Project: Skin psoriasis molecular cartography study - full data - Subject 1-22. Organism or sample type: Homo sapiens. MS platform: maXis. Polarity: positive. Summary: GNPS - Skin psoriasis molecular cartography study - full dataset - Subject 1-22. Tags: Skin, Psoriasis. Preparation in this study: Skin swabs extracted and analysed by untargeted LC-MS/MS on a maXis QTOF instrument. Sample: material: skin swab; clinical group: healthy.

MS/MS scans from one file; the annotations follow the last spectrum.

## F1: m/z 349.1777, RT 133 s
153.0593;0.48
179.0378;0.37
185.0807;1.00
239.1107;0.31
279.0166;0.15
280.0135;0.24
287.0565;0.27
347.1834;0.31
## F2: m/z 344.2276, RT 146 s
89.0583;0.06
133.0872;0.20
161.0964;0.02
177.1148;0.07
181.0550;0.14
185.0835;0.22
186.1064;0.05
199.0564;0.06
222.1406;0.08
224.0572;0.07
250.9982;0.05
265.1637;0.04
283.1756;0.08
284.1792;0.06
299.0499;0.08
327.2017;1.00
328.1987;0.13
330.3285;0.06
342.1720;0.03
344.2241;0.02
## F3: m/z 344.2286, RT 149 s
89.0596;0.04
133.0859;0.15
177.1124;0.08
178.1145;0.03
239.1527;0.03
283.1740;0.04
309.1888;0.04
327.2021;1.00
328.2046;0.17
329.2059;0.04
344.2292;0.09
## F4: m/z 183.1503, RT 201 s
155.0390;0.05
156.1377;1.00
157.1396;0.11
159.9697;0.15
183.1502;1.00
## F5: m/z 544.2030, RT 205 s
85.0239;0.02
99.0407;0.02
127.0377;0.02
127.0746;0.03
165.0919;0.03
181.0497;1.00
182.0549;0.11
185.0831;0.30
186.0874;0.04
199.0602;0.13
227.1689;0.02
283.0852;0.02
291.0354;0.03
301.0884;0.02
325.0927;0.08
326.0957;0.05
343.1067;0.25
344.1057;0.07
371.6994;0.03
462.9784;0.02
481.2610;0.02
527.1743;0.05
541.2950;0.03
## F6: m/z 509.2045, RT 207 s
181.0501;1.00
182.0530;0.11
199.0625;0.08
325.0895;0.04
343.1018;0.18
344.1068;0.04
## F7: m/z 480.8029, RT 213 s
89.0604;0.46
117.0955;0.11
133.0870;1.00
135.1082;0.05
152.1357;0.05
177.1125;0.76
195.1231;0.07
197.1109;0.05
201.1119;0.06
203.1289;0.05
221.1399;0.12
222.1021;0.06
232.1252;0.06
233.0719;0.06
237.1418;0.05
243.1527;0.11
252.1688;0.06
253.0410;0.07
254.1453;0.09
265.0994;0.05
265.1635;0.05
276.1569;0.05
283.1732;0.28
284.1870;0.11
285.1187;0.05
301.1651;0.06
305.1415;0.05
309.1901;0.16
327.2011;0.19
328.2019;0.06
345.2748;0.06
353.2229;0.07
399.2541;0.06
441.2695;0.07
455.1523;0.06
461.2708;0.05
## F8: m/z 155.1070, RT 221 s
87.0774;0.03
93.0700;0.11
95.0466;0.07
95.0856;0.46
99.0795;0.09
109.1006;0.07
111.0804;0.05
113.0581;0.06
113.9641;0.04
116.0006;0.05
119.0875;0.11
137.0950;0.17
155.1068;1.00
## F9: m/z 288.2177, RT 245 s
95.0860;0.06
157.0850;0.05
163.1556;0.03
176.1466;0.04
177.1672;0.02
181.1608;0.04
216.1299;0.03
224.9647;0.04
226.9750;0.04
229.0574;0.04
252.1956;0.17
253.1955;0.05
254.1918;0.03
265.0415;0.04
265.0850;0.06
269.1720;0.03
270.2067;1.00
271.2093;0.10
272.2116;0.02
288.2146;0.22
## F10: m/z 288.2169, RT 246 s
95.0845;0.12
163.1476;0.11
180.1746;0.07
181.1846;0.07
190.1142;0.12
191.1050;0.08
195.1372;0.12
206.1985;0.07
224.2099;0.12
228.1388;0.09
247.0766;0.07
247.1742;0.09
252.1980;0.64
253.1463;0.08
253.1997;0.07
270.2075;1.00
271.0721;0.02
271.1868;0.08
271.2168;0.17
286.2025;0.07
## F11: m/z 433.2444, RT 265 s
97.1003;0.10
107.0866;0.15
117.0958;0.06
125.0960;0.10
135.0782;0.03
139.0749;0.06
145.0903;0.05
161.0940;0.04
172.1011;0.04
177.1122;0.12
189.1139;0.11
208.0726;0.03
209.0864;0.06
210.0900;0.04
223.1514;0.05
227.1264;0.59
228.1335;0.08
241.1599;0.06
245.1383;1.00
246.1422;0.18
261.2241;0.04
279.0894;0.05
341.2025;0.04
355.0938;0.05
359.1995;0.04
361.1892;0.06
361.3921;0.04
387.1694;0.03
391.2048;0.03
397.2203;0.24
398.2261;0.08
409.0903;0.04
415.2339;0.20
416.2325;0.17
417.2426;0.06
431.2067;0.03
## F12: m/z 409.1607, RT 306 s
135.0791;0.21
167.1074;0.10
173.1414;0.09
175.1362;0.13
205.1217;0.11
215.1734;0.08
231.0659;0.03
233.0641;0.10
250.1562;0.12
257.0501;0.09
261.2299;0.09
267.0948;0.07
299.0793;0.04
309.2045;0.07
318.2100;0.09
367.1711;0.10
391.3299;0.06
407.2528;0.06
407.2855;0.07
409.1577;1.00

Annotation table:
F1 (349.1777): Not annotated.
F2 (344.2276): The ion is C14H34NO8+. Likely class: Organooxygen compounds.
F3 (344.2286): [M+NH4]+ of C14H30O8: heptaethylene glycol, OCCOCCOCCOCCOCCOCCOCCO. Likely class: Organooxygen compounds.
Candidates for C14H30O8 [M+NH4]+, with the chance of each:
- 0.96 heptaethylene glycol, OCCOCCOCCOCCOCCOCCOCCO
- 0.04 other
F4 (183.1503): Ion C10H19N2O+, likely [M+H]+ of C10H18N2O; structure open.
Candidates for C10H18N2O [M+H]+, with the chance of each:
- 0.04 2-methyl-2-(oxolan-2-ylmethylamino)butanenitrile, CCC(C)(C#N)NCC1CCCO1
- 0.03 2-(oxolan-2-ylmethylamino)pentanenitrile, CCCC(C#N)NCC1CCCO1
- 0.03 CN(CC1CCCO1)C(C)(C)C#N
- 0.90 other
F5 (544.2030): The ion is C24H34NO13+. Likely class: Tannins.
F6 (509.2045): Main product ions: 343.1018 C15H19O9+, 181.0501 C9H9O4+. Ion C25H33O11+, likely [M+H]+ of C25H32O11; structure open. Likely class: Tannins.
F7 (480.8029): No confident match or formula.
F8 (155.1070): The ion is C9H15O2+.
F9 (288.2177): The ion is C15H30NO4+.
F10 (288.2169): The ion is C15H30NO4+.
F11 (433.2444): Tentative composition C21H37O9+.
F12 (409.1607): No annotation.
